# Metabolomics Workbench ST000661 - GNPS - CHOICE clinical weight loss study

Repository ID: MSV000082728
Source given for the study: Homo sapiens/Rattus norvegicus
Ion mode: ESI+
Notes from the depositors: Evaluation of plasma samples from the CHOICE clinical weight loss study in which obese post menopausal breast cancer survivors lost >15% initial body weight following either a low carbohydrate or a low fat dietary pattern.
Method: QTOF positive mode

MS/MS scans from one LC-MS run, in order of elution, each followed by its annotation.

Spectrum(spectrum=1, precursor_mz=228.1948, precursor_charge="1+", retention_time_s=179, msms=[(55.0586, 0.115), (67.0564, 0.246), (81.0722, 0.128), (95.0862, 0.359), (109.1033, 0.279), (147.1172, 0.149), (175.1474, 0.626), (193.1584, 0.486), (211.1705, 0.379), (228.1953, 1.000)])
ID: Composition C13H26NO2+; not identified further. Likely class: Fatty Acyls. Estimated probability 1.00.
Peak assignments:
m/z 95.0862 C7H11+
m/z 147.1172 C11H15+
m/z 175.1474 C13H19+
m/z 193.1584 C13H21O+
m/z 211.1705 C13H23O2+
m/z 228.1953 C13H26NO2+ precursor

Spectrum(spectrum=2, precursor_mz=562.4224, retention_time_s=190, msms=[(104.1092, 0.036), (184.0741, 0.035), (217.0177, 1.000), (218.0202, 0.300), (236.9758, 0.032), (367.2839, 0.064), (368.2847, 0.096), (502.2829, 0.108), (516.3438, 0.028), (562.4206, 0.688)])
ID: Not annotated.

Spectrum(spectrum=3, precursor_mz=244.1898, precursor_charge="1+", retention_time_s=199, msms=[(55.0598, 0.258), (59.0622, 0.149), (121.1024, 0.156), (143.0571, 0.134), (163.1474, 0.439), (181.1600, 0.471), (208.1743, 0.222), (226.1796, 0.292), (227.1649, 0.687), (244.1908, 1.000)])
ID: Composition C13H26NO3+; not identified further. Another ion of the same compound would help confirm this. Estimated probability 0.93.
Peak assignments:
m/z 121.1024 C9H13+
m/z 163.1474 C12H19+
m/z 181.1600 C12H21O+
m/z 226.1796 C13H24NO2+
m/z 227.1649 C13H23O3+
m/z 244.1908 C13H26NO3+ precursor

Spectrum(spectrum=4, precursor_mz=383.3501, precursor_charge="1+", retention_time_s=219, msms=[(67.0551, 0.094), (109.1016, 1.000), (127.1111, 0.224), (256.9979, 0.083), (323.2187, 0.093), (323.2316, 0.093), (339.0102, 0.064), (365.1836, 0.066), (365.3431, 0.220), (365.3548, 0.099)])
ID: Composition C24H47O3+; not identified further. Estimated probability 1.00.
Peak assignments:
m/z 67.0551 C5H7+
m/z 109.1016 C8H13+
m/z 127.1111 C8H15O+
m/z 365.3431 C24H45O2+

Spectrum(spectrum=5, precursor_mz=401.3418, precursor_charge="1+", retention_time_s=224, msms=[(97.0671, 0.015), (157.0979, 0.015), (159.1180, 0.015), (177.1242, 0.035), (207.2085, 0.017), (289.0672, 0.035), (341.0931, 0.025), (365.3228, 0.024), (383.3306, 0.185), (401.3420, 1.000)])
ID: Composition C27H45O2+; not identified further. Likely class: Steroids and steroid derivatives. Estimated probability 1.00.
Structure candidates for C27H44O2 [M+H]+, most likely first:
alfacalcidol, C=C1C(=CC=C2CCCC3(C)C2CCC3C(C)CCCC(C)C)CC(O)CC1O 0.27
7-Dehydrocholesterol 5,6-oxide, CC(C)CCCC(C)C1CCC2C3=CC4OC45CC(O)CCC5(C)C3CCC21C 0.09
cholesta-5,7-dien-3beta,25-diol, CC(CCCC(C)(C)O)C1CCC2C3=CC=C4CC(O)CCC4(C)C3CCC21C 0.05
cholesta-5,7-dien-3beta,4beta-diol, CC(C)CCCC(C)C1CCC2C3=CC=C4C(O)C(O)CCC4(C)C3CCC21C 0.04
none of these 0.55
Peak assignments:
m/z 159.1180 C12H15+
m/z 365.3228 C27H41+
m/z 383.3306 C27H43O+
m/z 401.3420 C27H45O2+ precursor

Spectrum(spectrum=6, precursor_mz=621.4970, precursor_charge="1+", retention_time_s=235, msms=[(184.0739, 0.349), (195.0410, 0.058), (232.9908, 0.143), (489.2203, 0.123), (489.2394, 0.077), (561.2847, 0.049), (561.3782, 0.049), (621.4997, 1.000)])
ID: Fragments are those of a sphingomyelin. Mass fits SM 28:0;O2, C33H69N2O6P, as [M+H]+.
Peak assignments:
m/z 184.0739 C5H15NO4P+
m/z 621.4997 C33H70N2O6P+ precursor

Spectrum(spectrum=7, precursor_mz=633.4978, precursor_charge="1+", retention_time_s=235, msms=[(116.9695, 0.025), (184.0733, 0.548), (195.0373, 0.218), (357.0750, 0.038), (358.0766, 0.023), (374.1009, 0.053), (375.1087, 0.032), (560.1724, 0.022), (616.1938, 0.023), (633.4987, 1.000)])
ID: Lipid: SM 29:1;O2 (C34H69N2O6P, [M+H]+). Only the total of carbons and double bonds is known.
Peak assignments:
m/z 184.0733 C5H15NO4P+
m/z 633.4987 C34H70N2O6P+ precursor

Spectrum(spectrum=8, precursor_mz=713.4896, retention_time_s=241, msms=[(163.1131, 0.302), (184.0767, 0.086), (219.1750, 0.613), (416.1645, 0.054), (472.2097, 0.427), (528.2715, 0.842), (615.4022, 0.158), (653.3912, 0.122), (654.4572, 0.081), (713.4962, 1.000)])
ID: No confident match or formula.
